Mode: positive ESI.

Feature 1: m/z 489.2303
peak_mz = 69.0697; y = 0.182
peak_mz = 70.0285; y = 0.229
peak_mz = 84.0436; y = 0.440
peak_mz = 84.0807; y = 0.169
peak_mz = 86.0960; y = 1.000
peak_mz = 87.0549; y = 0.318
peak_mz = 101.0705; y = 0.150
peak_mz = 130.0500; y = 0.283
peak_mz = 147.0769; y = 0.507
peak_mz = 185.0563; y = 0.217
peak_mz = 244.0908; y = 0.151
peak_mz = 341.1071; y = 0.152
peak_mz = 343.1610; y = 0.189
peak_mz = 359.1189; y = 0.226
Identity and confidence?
Ion C19H33N6O9+, likely [M+H]+ of C19H32N6O9; structure open. tR 2.5 min.
Assigned peaks: 69.0697 C5H9+ | 70.0285 C3H4NO+ | 84.0436 C4H6NO+ | 84.0807 C5H10N+ | 86.0960 C5H12N+ | 87.0549 C3H7N2O+ | 101.0705 C4H9N2O+ | 130.0500 C5H8NO3+ | 147.0769 C5H11N2O3+ | 343.1610 C14H23N4O6+ (loss of C5H10N2O3) | 359.1189 C13H19N4O8+ (loss of C6H14N2O)
Candidates for C19H32N6O9 [M+H]+, with the chance of each: CCC(C)C(N)C(=O)NC(CC(=O)O)C(=O)NC(CC(N)=O)C(=O)NC(CCC(N)=O)C(=O)O (in silico) (16%) | other (84%)

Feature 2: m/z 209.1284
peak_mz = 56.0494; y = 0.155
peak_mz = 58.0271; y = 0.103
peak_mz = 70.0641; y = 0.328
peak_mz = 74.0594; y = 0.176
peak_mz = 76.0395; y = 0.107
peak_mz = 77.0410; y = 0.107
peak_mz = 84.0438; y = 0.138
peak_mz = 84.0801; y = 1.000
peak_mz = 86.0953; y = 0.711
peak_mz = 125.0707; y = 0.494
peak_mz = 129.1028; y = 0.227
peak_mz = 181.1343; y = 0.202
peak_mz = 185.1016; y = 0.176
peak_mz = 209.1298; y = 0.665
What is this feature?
Composition C11H17N2O2+; not identified further. tR 2.5 min.
Assigned peaks: 56.0494 C3H6N+ (loss of C8H11NO2) | 74.0594 C3H8NO+ (loss of C8H9NO) | 76.0395 C2H6NO2+ (loss of C9H11N) | 84.0438 C4H6NO+ (loss of C7H11NO) | 84.0801 C5H10N+ (loss of C6H7NO2) | 125.0707 C6H9N2O+ (loss of C5H8O) | 129.1028 C6H13N2O+ (loss of C5H4O) | 181.1343 C10H17N2O+ (loss of CO) | 209.1298 C11H17N2O2+ (precursor)

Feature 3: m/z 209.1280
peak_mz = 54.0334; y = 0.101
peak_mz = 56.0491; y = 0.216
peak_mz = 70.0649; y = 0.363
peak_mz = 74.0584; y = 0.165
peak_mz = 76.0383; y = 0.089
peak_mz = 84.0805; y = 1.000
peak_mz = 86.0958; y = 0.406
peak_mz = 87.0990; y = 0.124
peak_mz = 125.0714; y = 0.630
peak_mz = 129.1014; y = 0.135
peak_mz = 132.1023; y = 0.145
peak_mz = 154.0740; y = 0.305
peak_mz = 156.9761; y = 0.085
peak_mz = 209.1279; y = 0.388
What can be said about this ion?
Composition C11H17N2O2+; not identified further. Likely class: Carboxylic acids and derivatives. tR 2.5 min.
Assigned peaks: 54.0334 C3H4N+ (loss of C8H13NO2) | 56.0491 C3H6N+ (loss of C8H11NO2) | 70.0649 C4H8N+ (loss of C7H9NO2) | 84.0805 C5H10N+ (loss of C6H7NO2) | 86.0958 C5H12N+ (loss of C6H5NO2) | 125.0714 C6H9N2O+ (loss of C5H8O) | 129.1014 C6H13N2O+ (loss of C5H4O) | 132.1023 C6H14NO2+ (loss of C5H3N) | 154.0740 C7H10N2O2+• | 209.1279 C11H17N2O2+ (precursor)

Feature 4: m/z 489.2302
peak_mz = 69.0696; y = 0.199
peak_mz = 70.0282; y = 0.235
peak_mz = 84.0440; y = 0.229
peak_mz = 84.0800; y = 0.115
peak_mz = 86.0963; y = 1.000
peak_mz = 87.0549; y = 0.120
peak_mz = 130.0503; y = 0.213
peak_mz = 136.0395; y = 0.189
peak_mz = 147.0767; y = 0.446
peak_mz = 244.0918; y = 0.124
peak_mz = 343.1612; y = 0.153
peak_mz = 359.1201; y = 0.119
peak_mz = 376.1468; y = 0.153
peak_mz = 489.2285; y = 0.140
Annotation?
Ion C19H33N6O9+, likely [M+H]+ of C19H32N6O9; structure open. Likely class: Polypeptides. tR 2.5 min.
Assigned peaks: 69.0696 C5H9+ | 70.0282 C3H4NO+ | 84.0440 C4H6NO+ | 84.0800 C5H10N+ | 86.0963 C5H12N+ | 87.0549 C3H7N2O+ | 130.0503 C5H8NO3+ | 136.0395 C7H6NO2+ | 147.0767 C5H11N2O3+ | 343.1612 C14H23N4O6+ (loss of C5H10N2O3) | 359.1201 C13H19N4O8+ (loss of C6H14N2O) | 376.1468 C13H22N5O8+ (loss of C6H11NO) | 489.2285 C19H33N6O9+ (precursor)
Candidates for C19H32N6O9 [M+H]+, with the chance of each: CCC(C)C(N)C(=O)NC(CC(=O)O)C(=O)NC(CC(N)=O)C(=O)NC(CCC(N)=O)C(=O)O (in silico) (16%) | other (84%)

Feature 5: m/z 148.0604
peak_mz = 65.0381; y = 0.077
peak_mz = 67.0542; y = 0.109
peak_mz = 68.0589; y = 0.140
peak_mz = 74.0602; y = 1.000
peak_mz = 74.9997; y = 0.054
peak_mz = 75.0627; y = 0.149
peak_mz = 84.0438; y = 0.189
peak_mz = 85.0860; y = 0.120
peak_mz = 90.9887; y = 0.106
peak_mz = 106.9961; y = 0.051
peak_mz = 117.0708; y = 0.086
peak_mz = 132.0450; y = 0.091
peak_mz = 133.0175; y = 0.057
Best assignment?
Ion C5H10NO4+, likely [M+H]+ of C5H9NO4; structure open. Likely class: Carboxylic acids and derivatives. tR 2.5 min.
Assigned peaks: 74.0602 C3H8NO+ (loss of C2H2O3) | 84.0438 C4H6NO+ (loss of CH2O2 + H2O)
Candidates for C5H9NO4 [M+H]+, with the chance of each: glutamic acid, NC(CCC(=O)O)C(=O)O (22%) | 2-[formyl(hydroxy)amino]butanoic acid, CCC(C(=O)O)N(O)C=O (4%) | other (74%)

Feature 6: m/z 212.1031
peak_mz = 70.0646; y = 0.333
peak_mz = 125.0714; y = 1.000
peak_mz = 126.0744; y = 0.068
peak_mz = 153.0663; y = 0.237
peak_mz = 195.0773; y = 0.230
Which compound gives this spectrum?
Ion C9H14N3O3+, likely [M+H]+ of C9H13N3O3; structure open. Likely class: Carboxylic acids and derivatives. tR 2.5 min.
Assigned peaks: 70.0646 C4H8N+ (loss of C5H6N2O3) | 125.0714 C6H9N2O+ (loss of C3H5NO2) | 153.0663 C7H9N2O2+ (loss of C2H5NO) | 195.0773 C9H11N2O3+ (loss of NH3)
Candidates for C9H13N3O3 [M+H]+, with the chance of each: NC(=O)CC1NC(=O)C2CCCN2C1=O (in silico) (12%) | other (88%)

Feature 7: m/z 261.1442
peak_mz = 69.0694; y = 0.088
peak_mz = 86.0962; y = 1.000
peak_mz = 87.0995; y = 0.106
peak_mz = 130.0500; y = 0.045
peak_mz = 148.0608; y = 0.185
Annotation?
Composition C11H21N2O5+; not identified further. Likely class: Carboxylic acids and derivatives. tR 2.5 min.
Assigned peaks: 69.0694 C5H9+ (loss of C6H12N2O5) | 86.0962 C5H12N+ (loss of C6H9NO5) | 130.0500 C5H8NO3+ (loss of C6H13NO2) | 148.0608 C5H10NO4+ (loss of C6H11NO)

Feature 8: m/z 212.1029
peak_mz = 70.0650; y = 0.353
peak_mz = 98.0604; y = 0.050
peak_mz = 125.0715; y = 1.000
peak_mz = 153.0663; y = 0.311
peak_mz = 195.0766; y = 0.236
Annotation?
Ion C9H14N3O3+, likely [M+H]+ of C9H13N3O3; structure open. Likely class: Carboxylic acids and derivatives. tR 2.5 min.
Assigned peaks: 70.0650 C4H8N+ (loss of C5H6N2O3) | 98.0604 C5H8NO+ (loss of C4H6N2O2) | 125.0715 C6H9N2O+ (loss of C3H5NO2) | 153.0663 C7H9N2O2+ (loss of C2H5NO) | 195.0766 C9H11N2O3+ (loss of NH3)
Candidates for C9H13N3O3 [M+H]+, with the chance of each: NC(=O)CC1NC(=O)C2CCCN2C1=O (in silico) (12%) | other (88%)

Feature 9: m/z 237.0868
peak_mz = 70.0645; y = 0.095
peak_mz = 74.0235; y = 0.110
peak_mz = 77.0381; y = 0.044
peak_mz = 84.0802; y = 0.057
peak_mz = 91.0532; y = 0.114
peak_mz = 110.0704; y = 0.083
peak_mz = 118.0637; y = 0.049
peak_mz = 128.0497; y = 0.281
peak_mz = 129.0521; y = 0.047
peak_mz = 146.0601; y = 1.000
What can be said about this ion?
Ion C11H13N2O4+, likely [M+H]+ of C11H12N2O4; structure open. tR 2.5 min.
Assigned peaks: 70.0645 C4H8N+ (loss of C7H5NO4) | 74.0235 C2H4NO2+ (loss of C9H9NO2) | 77.0381 C6H5+ (loss of C5H8N2O4) | 84.0802 C5H10N+ (loss of C6H3NO4) | 128.0497 C9H6N+ (loss of C2H7NO4) | 146.0601 C9H8NO+ (loss of C2H5NO3)
Candidates for C11H12N2O4 [M+H]+, with the chance of each: 3-(3-hydroxy-2-oxo-2,3-dihydro-1H-indol-3-yl)-alanine, NC(CC1(O)C(=O)Nc2ccccc21)C(=O)O (29%) | O=C(O)C1CC2c3ccccc3N(O)C2(O)N1 (9%) | O=C(O)C1CC2(O)c3cccc(O)c3NC2N1 (5%) | 2-amino-3-[(3S)-3-hydroperoxyindol-3-yl]propanoic acid, NC(CC1(OO)C=Nc2ccccc21)C(=O)O (5%) | 2-amino-3-(1-hydroxy-2-oxo-3H-indol-3-yl)propanoic acid, NC(CC1C(=O)N(O)c2ccccc21)C(=O)O (5%) | other (47%)

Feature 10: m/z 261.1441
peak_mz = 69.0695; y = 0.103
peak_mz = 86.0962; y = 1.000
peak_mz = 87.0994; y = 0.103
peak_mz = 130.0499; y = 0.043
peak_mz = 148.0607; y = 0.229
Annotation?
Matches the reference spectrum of Leu-Glu. Formula C11H20N2O5, ion [M+H]+, structure CC(C)CC(N)C(=O)NC(CCC(=O)O)C(=O)O. Alternative with the same formula: Isoleucylglutamate (CCC(C)C(N)C(=O)NC(CCC(=O)O)C(=O)O). Compound class: Organic acids and derivatives / Carboxylic acids and derivatives. tR 2.5 min.
Assigned peaks: 69.0695 C5H9+ (loss of C6H12N2O5) | 86.0962 C5H12N+ (loss of C6H9NO5) | 130.0499 C5H8NO3+ (loss of C6H13NO2) | 148.0607 C5H10NO4+ (loss of C6H11NO)

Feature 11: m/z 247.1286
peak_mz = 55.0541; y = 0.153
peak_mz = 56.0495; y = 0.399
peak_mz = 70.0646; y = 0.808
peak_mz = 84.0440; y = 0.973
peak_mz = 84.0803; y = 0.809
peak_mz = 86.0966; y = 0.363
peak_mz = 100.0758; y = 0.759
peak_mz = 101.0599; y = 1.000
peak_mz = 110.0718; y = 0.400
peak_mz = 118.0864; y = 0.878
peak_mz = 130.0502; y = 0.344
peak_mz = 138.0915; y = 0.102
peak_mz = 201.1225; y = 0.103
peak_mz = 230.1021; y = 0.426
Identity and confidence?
Ion C10H19N2O5+, likely [M+H]+ of C10H18N2O5; structure open. Likely class: Carboxylic acids and derivatives. tR 2.5 min.
Assigned peaks: 55.0541 C4H7+ (loss of C6H12N2O5) | 56.0495 C3H6N+ (loss of C7H13NO5) | 70.0646 C4H8N+ (loss of C6H11NO5) | 84.0440 C4H6NO+ (loss of C6H13NO4) | 84.0803 C5H10N+ (loss of C5H9NO5) | 86.0966 C5H12N+ (loss of C5H7NO5) | 100.0758 C5H10NO+ (loss of C5H9NO4) | 101.0599 C5H9O2+ (loss of C5H10N2O3) | 118.0864 C5H12NO2+ (loss of C5H7NO3) | 130.0502 C5H8NO3+ (loss of C5H11NO2) | 138.0915 C8H12NO+ (loss of C2H7NO4) | 201.1225 C9H17N2O3+ (loss of CH2O2) | 230.1021 C10H16NO5+ (loss of NH3)
Candidates for C10H18N2O5 [M+H]+, with the chance of each: 2-(5-aminopentanoylamino)pentanedioic acid, NCCCCC(=O)NC(CCC(=O)O)C(=O)O (16%) | gamma-glutamylvaline, CC(C)C(NC(=O)CCC(N)C(=O)O)C(=O)O (8%) | other (76%)

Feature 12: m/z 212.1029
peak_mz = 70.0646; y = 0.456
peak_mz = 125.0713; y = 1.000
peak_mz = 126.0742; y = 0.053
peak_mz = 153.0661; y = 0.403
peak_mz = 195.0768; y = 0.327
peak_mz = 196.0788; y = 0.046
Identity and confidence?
Ion C9H14N3O3+, likely [M+H]+ of C9H13N3O3; structure open. Likely class: Carboxylic acids and derivatives. tR 2.5 min.
Assigned peaks: 70.0646 C4H8N+ (loss of C5H6N2O3) | 125.0713 C6H9N2O+ (loss of C3H5NO2) | 153.0661 C7H9N2O2+ (loss of C2H5NO) | 195.0768 C9H11N2O3+ (loss of NH3)
Candidates for C9H13N3O3 [M+H]+, with the chance of each: NC(=O)CC1NC(=O)C2CCCN2C1=O (in silico) (12%) | other (88%)

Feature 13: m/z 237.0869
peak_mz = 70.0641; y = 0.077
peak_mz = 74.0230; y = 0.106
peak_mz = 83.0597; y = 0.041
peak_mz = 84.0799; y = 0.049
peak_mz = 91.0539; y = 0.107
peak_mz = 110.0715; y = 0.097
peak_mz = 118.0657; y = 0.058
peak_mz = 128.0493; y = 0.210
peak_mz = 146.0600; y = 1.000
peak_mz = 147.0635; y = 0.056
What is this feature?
Ion C11H13N2O4+, likely [M+H]+ of C11H12N2O4; structure open. tR 2.5 min.
Assigned peaks: 74.0230 C2H4NO2+ (loss of C9H9NO2) | 83.0597 C4H7N2+ (loss of C7H6O4) | 84.0799 C5H10N+ (loss of C6H3NO4) | 91.0539 C7H7+ (loss of C4H6N2O4) | 118.0657 C8H8N+ (loss of C3H5NO4) | 128.0493 C9H6N+ (loss of C2H7NO4) | 146.0600 C9H8NO+ (loss of C2H5NO3)
Candidates for C11H12N2O4 [M+H]+, with the chance of each: 3-(3-hydroxy-2-oxo-2,3-dihydro-1H-indol-3-yl)-alanine, NC(CC1(O)C(=O)Nc2ccccc21)C(=O)O (29%) | O=C(O)C1CC2c3ccccc3N(O)C2(O)N1 (9%) | O=C(O)C1CC2(O)c3cccc(O)c3NC2N1 (5%) | 2-amino-3-[(3S)-3-hydroperoxyindol-3-yl]propanoic acid, NC(CC1(OO)C=Nc2ccccc21)C(=O)O (5%) | 2-amino-3-(1-hydroxy-2-oxo-3H-indol-3-yl)propanoic acid, NC(CC1C(=O)N(O)c2ccccc21)C(=O)O (5%) | other (47%)

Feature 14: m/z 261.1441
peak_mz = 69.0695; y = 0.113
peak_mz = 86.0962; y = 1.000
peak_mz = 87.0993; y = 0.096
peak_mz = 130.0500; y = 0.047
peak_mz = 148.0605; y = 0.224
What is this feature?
C11H20N2O5, seen as [M+H]+. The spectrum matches Leu-Glu, C(C)(C)CC(N)C(=O)NC(CCC(=O)O)C(=O)O (MSI level 2). The isomer Isoleucylglutamate (CCC(C)C(N)C(=O)NC(CCC(=O)O)C(=O)O) fits about as well. tR 2.5 min.
Assigned peaks: 69.0695 C5H9+ (loss of C6H12N2O5) | 86.0962 C5H12N+ (loss of C6H9NO5) | 130.0500 C5H8NO3+ (loss of C6H13NO2) | 148.0605 C5H10NO4+ (loss of C6H11NO)

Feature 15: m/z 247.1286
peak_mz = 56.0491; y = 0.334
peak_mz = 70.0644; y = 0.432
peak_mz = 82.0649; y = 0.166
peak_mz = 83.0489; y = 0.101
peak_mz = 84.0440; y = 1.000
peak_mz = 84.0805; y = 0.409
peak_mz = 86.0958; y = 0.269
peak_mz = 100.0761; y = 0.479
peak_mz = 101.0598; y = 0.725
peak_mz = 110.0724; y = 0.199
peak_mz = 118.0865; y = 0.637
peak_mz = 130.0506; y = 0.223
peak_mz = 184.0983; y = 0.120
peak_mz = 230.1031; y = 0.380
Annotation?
Ion C10H19N2O5+, likely [M+H]+ of C10H18N2O5; structure open. Likely class: Carboxylic acids and derivatives. tR 2.5 min.
Assigned peaks: 56.0491 C3H6N+ (loss of C7H13NO5) | 70.0644 C4H8N+ (loss of C6H11NO5) | 82.0649 C5H8N+ (loss of C5H11NO5) | 83.0489 C5H7O+ (loss of C5H12N2O4) | 84.0440 C4H6NO+ (loss of C6H13NO4) | 84.0805 C5H10N+ (loss of C5H9NO5) | 86.0958 C5H12N+ (loss of C5H7NO5) | 100.0761 C5H10NO+ (loss of C5H9NO4) | 101.0598 C5H9O2+ (loss of C5H10N2O3) | 118.0865 C5H12NO2+ (loss of C5H7NO3) | 130.0506 C5H8NO3+ (loss of C5H11NO2) | 230.1031 C10H16NO5+ (loss of NH3)
Candidates for C10H18N2O5 [M+H]+, with the chance of each: 2-(5-aminopentanoylamino)pentanedioic acid, NCCCCC(=O)NC(CCC(=O)O)C(=O)O (16%) | gamma-glutamylvaline, CC(C)C(NC(=O)CCC(N)C(=O)O)C(=O)O (8%) | other (76%)

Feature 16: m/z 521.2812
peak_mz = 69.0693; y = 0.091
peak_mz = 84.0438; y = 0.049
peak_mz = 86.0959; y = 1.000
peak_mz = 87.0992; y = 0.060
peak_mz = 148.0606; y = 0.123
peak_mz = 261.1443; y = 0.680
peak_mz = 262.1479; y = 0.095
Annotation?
Composition C22H41N4O10+; not identified further. Likely class: Carboxylic acids and derivatives. tR 2.5 min.
Assigned peaks: 69.0693 C5H9+ | 84.0438 C4H6NO+ | 86.0959 C5H12N+ | 148.0606 C5H10NO4+ | 261.1443 C11H21N2O5+

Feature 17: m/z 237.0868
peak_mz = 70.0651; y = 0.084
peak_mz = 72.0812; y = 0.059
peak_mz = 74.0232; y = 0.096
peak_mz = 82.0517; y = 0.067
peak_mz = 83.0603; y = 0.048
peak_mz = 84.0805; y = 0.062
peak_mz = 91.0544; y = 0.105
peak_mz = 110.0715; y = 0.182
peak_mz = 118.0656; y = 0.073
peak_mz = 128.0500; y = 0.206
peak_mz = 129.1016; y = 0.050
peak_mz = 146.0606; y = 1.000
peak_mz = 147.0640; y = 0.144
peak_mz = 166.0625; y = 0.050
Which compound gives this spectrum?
Ion C11H13N2O4+, likely [M+H]+ of C11H12N2O4; structure open. tR 2.5 min.
Assigned peaks: 70.0651 C4H8N+ (loss of C7H5NO4) | 74.0232 C2H4NO2+ (loss of C9H9NO2) | 83.0603 C4H7N2+ (loss of C7H6O4) | 84.0805 C5H10N+ (loss of C6H3NO4) | 91.0544 C7H7+ (loss of C4H6N2O4) | 118.0656 C8H8N+ (loss of C3H5NO4) | 128.0500 C9H6N+ (loss of C2H7NO4) | 146.0606 C9H8NO+ (loss of C2H5NO3)
Candidates for C11H12N2O4 [M+H]+, with the chance of each: 3-(3-hydroxy-2-oxo-2,3-dihydro-1H-indol-3-yl)-alanine, NC(CC1(O)C(=O)Nc2ccccc21)C(=O)O (29%) | O=C(O)C1CC2c3ccccc3N(O)C2(O)N1 (9%) | O=C(O)C1CC2(O)c3cccc(O)c3NC2N1 (5%) | 2-amino-3-[(3S)-3-hydroperoxyindol-3-yl]propanoic acid, NC(CC1(OO)C=Nc2ccccc21)C(=O)O (5%) | 2-amino-3-(1-hydroxy-2-oxo-3H-indol-3-yl)propanoic acid, NC(CC1C(=O)N(O)c2ccccc21)C(=O)O (5%) | other (47%)

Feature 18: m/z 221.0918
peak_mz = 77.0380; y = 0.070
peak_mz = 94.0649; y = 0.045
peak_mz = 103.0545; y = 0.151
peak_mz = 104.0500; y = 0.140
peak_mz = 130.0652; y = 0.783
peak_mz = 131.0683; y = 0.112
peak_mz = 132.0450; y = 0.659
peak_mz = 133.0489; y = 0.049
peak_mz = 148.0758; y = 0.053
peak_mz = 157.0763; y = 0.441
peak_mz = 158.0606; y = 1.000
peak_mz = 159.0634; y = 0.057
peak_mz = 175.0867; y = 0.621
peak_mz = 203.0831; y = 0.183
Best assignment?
Ion C11H13N2O3+, likely [M+H]+ of C11H12N2O3; structure open. tR 2.5 min.
Assigned peaks: 77.0380 C6H5+ (loss of C5H8N2O3) | 94.0649 C6H8N+ (loss of C5H5NO3) | 103.0545 C8H7+ (loss of C3H6N2O3) | 104.0500 C7H6N+ (loss of C4H7NO3) | 130.0652 C9H8N+ (loss of C2H5NO3) | 132.0450 C8H6NO+ (loss of C3H7NO2) | 148.0758 C9H10NO+ (loss of C2H3NO2) | 157.0763 C10H9N2+ (loss of CH2O2 + H2O) | 158.0606 C10H8NO+ (loss of CH5NO2) | 175.0867 C10H11N2O+ (loss of CH2O2)
Candidates for C11H12N2O3 [M+H]+, with the chance of each: Oxindolylalanine, NC(CC1C(=O)Nc2ccccc21)C(=O)O (26%) | 2-amino-3-(3-hydroxyindol-3-yl)propanoic acid, NC(CC1(O)C=Nc2ccccc21)C(=O)O (5%) | 2-(3-amino-2-oxo-3,4-dihydro-1H-quinolin-4-yl)acetic acid, NC1C(=O)Nc2ccccc2C1CC(=O)O (4%) | NC1CC2(O)C(O)c3ccccc3N2C1=O (in silico) (3%) | other (62%)

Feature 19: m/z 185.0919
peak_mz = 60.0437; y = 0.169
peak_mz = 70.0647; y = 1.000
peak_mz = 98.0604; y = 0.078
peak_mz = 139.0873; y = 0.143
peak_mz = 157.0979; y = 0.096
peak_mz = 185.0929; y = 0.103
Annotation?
Composition C8H13N2O3+; not identified further. tR 2.6 min.
Assigned peaks: 60.0437 C2H6NO+ (loss of C6H7NO2) | 70.0647 C4H8N+ (loss of C4H5NO3) | 98.0604 C5H8NO+ (loss of C3H5NO2) | 139.0873 C7H11N2O+ (loss of CH2O2) | 157.0979 C7H13N2O2+ (loss of CO) | 185.0929 C8H13N2O3+ (precursor)
Candidates for C8H12N2O3 [M+H]+, with the chance of each: O=C1NC(CO)C(=O)N2CCCC12 (47%) | other (53%)

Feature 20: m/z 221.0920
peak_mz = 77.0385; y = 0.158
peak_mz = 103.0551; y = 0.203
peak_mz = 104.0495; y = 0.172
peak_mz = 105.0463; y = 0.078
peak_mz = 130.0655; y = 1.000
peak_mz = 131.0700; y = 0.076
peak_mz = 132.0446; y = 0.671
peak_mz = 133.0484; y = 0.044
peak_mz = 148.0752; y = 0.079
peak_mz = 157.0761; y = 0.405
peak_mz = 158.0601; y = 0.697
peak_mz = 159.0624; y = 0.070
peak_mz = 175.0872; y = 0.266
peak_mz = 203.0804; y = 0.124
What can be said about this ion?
Ion C11H13N2O3+, likely [M+H]+ of C11H12N2O3; structure open. Likely class: Indoles and derivatives. tR 2.6 min.
Assigned peaks: 77.0385 C6H5+ (loss of C5H8N2O3) | 103.0551 C8H7+ (loss of C3H6N2O3) | 104.0495 C7H6N+ (loss of C4H7NO3) | 130.0655 C9H8N+ (loss of C2H5NO3) | 132.0446 C8H6NO+ (loss of C3H7NO2) | 148.0752 C9H10NO+ (loss of C2H3NO2) | 157.0761 C10H9N2+ (loss of CH2O2 + H2O) | 158.0601 C10H8NO+ (loss of CH5NO2) | 175.0872 C10H11N2O+ (loss of CH2O2)
Candidates for C11H12N2O3 [M+H]+, with the chance of each: Oxindolylalanine, NC(CC1C(=O)Nc2ccccc21)C(=O)O (26%) | 2-amino-3-(3-hydroxyindol-3-yl)propanoic acid, NC(CC1(O)C=Nc2ccccc21)C(=O)O (5%) | 2-(3-amino-2-oxo-3,4-dihydro-1H-quinolin-4-yl)acetic acid, NC1C(=O)Nc2ccccc2C1CC(=O)O (4%) | NC1CC2(O)C(O)c3ccccc3N2C1=O (in silico) (3%) | other (62%)

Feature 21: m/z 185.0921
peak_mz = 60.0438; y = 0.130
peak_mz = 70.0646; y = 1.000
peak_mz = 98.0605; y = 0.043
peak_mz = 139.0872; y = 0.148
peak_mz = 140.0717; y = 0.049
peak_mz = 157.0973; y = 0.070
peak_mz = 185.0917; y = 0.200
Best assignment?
Composition C8H13N2O3+; not identified further. tR 2.6 min.
Assigned peaks: 60.0438 C2H6NO+ (loss of C6H7NO2) | 70.0646 C4H8N+ (loss of C4H5NO3) | 98.0605 C5H8NO+ (loss of C3H5NO2) | 139.0872 C7H11N2O+ (loss of CH2O2) | 157.0973 C7H13N2O2+ (loss of CO) | 185.0917 C8H13N2O3+ (precursor)
Candidates for C8H12N2O3 [M+H]+, with the chance of each: O=C1NC(CO)C(=O)N2CCCC12 (47%) | other (53%)

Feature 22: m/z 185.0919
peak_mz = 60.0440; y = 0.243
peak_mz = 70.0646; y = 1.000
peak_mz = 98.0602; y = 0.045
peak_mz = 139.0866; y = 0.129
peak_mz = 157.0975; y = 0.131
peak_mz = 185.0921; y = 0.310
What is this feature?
Composition C8H13N2O3+; not identified further. tR 2.6 min.
Assigned peaks: 60.0440 C2H6NO+ (loss of C6H7NO2) | 70.0646 C4H8N+ (loss of C4H5NO3) | 98.0602 C5H8NO+ (loss of C3H5NO2) | 139.0866 C7H11N2O+ (loss of CH2O2) | 157.0975 C7H13N2O2+ (loss of CO) | 185.0921 C8H13N2O3+ (precursor)
Candidates for C8H12N2O3 [M+H]+, with the chance of each: O=C1NC(CO)C(=O)N2CCCC12 (47%) | other (53%)

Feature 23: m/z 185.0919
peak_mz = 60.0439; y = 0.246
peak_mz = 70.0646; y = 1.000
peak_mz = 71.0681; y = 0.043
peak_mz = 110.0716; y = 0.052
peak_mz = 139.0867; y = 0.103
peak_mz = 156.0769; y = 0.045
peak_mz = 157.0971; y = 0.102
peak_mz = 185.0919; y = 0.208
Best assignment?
Composition C8H13N2O3+; not identified further. Likely class: Carboxylic acids and derivatives. tR 2.6 min.
Assigned peaks: 60.0439 C2H6NO+ (loss of C6H7NO2) | 70.0646 C4H8N+ (loss of C4H5NO3) | 139.0867 C7H11N2O+ (loss of CH2O2) | 157.0971 C7H13N2O2+ (loss of CO) | 185.0919 C8H13N2O3+ (precursor)
Candidates for C8H12N2O3 [M+H]+, with the chance of each: O=C1NC(CO)C(=O)N2CCCC12 (47%) | other (53%)

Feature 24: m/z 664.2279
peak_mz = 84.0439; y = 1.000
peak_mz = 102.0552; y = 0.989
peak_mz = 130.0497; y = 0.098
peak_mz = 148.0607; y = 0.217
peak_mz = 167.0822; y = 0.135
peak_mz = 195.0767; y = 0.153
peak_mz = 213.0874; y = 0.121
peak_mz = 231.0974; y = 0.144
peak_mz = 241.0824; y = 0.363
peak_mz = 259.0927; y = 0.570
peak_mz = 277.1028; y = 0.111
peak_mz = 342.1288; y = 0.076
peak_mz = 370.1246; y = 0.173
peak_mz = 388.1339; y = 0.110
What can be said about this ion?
Ion C25H38N5O16+, likely [M+H]+ of C25H37N5O16; structure open. tR 2.6 min.
Assigned peaks: 84.0439 C4H6NO+ | 102.0552 C4H8NO2+ | 130.0497 C5H8NO3+ | 148.0607 C5H10NO4+ | 167.0822 C8H11N2O2+ | 195.0767 C9H11N2O3+ | 213.0874 C9H13N2O4+ | 231.0974 C9H15N2O5+ | 241.0824 C10H13N2O5+ | 259.0927 C10H15N2O6+ | 277.1028 C10H17N2O7+ | 342.1288 C14H20N3O7+ | 370.1246 C15H20N3O8+ | 388.1339 C15H22N3O9+
Candidates for C25H37N5O16 [M+H]+, with the chance of each: NC(CCC(=O)O)C(=O)NC(CCC(=O)O)C(=O)NC(CCC(=O)O)C(=O)NC(CCC(=O)O)C(=O)NC(CCC(=O)O)C(=O)O (in silico) (12%) | other (88%)

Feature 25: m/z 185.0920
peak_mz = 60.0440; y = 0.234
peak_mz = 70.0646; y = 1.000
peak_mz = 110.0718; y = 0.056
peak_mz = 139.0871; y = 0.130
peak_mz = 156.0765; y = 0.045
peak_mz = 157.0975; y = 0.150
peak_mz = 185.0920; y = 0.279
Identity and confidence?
Composition C8H13N2O3+; not identified further. Likely class: Carboxylic acids and derivatives. tR 2.6 min.
Assigned peaks: 60.0440 C2H6NO+ (loss of C6H7NO2) | 70.0646 C4H8N+ (loss of C4H5NO3) | 139.0871 C7H11N2O+ (loss of CH2O2) | 157.0975 C7H13N2O2+ (loss of CO) | 185.0920 C8H13N2O3+ (precursor)
Candidates for C8H12N2O3 [M+H]+, with the chance of each: O=C1NC(CO)C(=O)N2CCCC12 (47%) | other (53%)

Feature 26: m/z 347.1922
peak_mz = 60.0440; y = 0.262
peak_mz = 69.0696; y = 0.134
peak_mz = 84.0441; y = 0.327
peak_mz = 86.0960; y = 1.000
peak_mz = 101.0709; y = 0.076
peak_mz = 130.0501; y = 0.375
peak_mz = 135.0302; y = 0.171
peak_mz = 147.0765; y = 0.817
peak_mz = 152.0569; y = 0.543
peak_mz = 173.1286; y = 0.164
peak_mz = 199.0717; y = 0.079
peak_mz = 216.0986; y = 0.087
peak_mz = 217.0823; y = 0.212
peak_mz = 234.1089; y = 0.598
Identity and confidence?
Ion C14H27N4O6+, likely [M+H]+ of C14H26N4O6; structure open. tR 2.6 min.
Assigned peaks: 60.0440 C2H6NO+ | 69.0696 C5H9+ | 84.0441 C4H6NO+ | 86.0960 C5H12N+ | 101.0709 C4H9N2O+ | 130.0501 C5H8NO3+ | 135.0302 C5H3N4O+ | 147.0765 C5H11N2O3+ | 173.1286 C8H17N2O2+ (loss of C6H10N2O4) | 199.0717 C8H11N2O4+ (loss of C6H16N2O2) | 216.0986 C8H14N3O4+ (loss of C6H13NO2) | 217.0823 C8H13N2O5+ (loss of C6H14N2O) | 234.1089 C8H16N3O5+ (loss of C6H11NO)
Candidates for C14H26N4O6 [M+H]+, with the chance of each: Ile-Ser-Gln, CCC(C)C(N)C(=O)NC(CO)C(=O)NC(CCC(N)=O)C(=O)O (16%) | other (84%)

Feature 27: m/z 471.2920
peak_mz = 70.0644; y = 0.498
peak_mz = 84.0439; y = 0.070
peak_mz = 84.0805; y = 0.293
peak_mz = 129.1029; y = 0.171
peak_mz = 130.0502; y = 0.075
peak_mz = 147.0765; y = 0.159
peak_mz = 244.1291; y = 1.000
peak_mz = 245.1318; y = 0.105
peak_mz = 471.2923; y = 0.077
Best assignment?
Composition C21H39N6O6+; not identified further. Likely class: Carboxylic acids and derivatives. tR 2.6 min.
Assigned peaks: 70.0644 C4H8N+ | 84.0439 C4H6NO+ | 84.0805 C5H10N+ | 129.1029 C6H13N2O+ | 130.0502 C5H8NO3+ | 147.0765 C5H11N2O3+ | 244.1291 C10H18N3O4+ | 471.2923 C21H39N6O6+ (precursor)

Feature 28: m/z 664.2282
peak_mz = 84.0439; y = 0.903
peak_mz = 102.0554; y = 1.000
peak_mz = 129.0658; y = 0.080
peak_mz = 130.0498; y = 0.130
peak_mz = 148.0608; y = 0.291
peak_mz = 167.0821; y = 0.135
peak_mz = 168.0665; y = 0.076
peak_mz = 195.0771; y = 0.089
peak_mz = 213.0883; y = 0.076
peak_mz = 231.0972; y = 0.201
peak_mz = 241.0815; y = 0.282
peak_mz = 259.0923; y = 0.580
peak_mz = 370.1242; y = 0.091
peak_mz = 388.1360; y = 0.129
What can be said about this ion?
Ion C25H38N5O16+, likely [M+H]+ of C25H37N5O16; structure open. tR 2.6 min.
Assigned peaks: 84.0439 C4H6NO+ | 102.0554 C4H8NO2+ | 129.0658 C5H9N2O2+ | 130.0498 C5H8NO3+ | 148.0608 C5H10NO4+ | 167.0821 C8H11N2O2+ | 168.0665 C8H10NO3+ | 195.0771 C9H11N2O3+ | 231.0972 C9H15N2O5+ | 241.0815 C10H13N2O5+ | 259.0923 C10H15N2O6+ | 370.1242 C15H20N3O8+ | 388.1360 C15H22N3O9+
Candidates for C25H37N5O16 [M+H]+, with the chance of each: NC(CCC(=O)O)C(=O)NC(CCC(=O)O)C(=O)NC(CCC(=O)O)C(=O)NC(CCC(=O)O)C(=O)NC(CCC(=O)O)C(=O)O (in silico) (12%) | other (88%)

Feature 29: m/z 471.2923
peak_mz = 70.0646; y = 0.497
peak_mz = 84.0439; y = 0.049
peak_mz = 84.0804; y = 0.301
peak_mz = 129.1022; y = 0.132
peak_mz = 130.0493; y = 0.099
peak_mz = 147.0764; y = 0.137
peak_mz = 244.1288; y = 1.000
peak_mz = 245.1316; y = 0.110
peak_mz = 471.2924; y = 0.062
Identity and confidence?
Composition C21H39N6O6+; not identified further. Likely class: Carboxylic acids and derivatives. tR 2.6 min.
Assigned peaks: 70.0646 C4H8N+ | 84.0439 C4H6NO+ | 84.0804 C5H10N+ | 129.1022 C6H13N2O+ | 130.0493 C5H8NO3+ | 147.0764 C5H11N2O3+ | 244.1288 C10H18N3O4+ | 471.2924 C21H39N6O6+ (precursor)

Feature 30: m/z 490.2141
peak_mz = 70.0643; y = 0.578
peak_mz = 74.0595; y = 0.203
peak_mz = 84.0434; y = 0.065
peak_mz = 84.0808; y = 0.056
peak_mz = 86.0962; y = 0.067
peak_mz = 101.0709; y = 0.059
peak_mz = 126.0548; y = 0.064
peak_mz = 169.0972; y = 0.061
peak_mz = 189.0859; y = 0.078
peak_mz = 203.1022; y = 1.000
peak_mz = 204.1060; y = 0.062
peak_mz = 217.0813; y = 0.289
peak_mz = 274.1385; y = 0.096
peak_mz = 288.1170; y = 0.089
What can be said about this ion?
Ion C19H32N5O10+, likely [M+H]+ of C19H31N5O10; structure open. Likely class: Polypeptides. tR 2.6 min.
Assigned peaks: 70.0643 C4H8N+ | 74.0595 C3H8NO+ | 84.0808 C5H10N+ | 86.0962 C5H12N+ | 101.0709 C4H9N2O+ | 126.0548 C6H8NO2+ | 169.0972 C8H13N2O2+ | 203.1022 C8H15N2O4+ | 217.0813 C8H13N2O5+

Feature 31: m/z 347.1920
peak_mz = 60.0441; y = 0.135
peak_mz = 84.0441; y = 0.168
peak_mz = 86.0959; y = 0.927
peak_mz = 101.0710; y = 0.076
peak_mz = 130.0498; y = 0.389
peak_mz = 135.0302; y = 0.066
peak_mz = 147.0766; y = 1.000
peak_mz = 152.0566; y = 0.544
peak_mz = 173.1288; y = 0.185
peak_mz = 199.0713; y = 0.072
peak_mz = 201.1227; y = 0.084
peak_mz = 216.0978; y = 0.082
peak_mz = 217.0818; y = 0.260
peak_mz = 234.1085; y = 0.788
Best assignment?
Ion C14H27N4O6+, likely [M+H]+ of C14H26N4O6; structure open. tR 2.6 min.
Assigned peaks: 60.0441 C2H6NO+ | 84.0441 C4H6NO+ | 86.0959 C5H12N+ | 101.0710 C4H9N2O+ | 130.0498 C5H8NO3+ | 135.0302 C5H3N4O+ | 147.0766 C5H11N2O3+ | 173.1288 C8H17N2O2+ (loss of C6H10N2O4) | 199.0713 C8H11N2O4+ (loss of C6H16N2O2) | 201.1227 C9H17N2O3+ (loss of C5H10N2O3) | 216.0978 C8H14N3O4+ (loss of C6H13NO2) | 217.0818 C8H13N2O5+ (loss of C6H14N2O) | 234.1085 C8H16N3O5+ (loss of C6H11NO)
Candidates for C14H26N4O6 [M+H]+, with the chance of each: Ile-Ser-Gln, CCC(C)C(N)C(=O)NC(CO)C(=O)NC(CCC(N)=O)C(=O)O (15%) | other (85%)

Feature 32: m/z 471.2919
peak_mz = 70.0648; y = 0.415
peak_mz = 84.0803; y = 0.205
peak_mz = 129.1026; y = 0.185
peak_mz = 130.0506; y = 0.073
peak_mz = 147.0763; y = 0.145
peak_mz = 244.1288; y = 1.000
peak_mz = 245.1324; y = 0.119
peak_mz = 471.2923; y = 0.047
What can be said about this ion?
Composition C21H39N6O6+; not identified further. Likely class: Carboxylic acids and derivatives. tR 2.6 min.
Assigned peaks: 70.0648 C4H8N+ | 84.0803 C5H10N+ | 129.1026 C6H13N2O+ | 130.0506 C5H8NO3+ | 147.0763 C5H11N2O3+ | 244.1288 C10H18N3O4+ | 471.2923 C21H39N6O6+ (precursor)

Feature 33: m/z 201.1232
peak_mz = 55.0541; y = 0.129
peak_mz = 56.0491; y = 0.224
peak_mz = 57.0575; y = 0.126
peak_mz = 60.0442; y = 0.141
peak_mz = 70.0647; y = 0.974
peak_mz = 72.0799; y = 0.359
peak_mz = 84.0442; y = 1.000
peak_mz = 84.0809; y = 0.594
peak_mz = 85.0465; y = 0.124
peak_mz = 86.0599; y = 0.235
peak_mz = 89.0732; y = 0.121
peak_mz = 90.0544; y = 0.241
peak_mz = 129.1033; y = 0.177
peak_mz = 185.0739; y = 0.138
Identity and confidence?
Composition C9H17N2O3+; not identified further. May be an in-source fragment. tR 2.6 min.
Assigned peaks: 55.0541 C4H7+ (loss of C5H10N2O3) | 56.0491 C3H6N+ (loss of C6H11NO3) | 60.0442 C2H6NO+ (loss of C7H11NO2) | 70.0647 C4H8N+ (loss of C5H9NO3) | 72.0799 C4H10N+ (loss of C5H7NO3) | 84.0442 C4H6NO+ (loss of C5H11NO2) | 84.0809 C5H10N+ (loss of C4H7NO3) | 86.0599 C4H8NO+ (loss of C5H9NO2) | 90.0544 C3H8NO2+ (loss of C6H9NO) | 129.1033 C6H13N2O+ (loss of C3H4O2)

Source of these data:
Organism or sample type: Pseudomonas aeruginosa
MS platform: timsTOF Pro
Sample: method: reversed-phase C18 LC-MS, ESI positive, timsTOF Pro; strain: isolate ESP088; material: bacterial cell pellet; extract: methanol; medium: LB medium; time: grown to OD600 about 2
Dataset: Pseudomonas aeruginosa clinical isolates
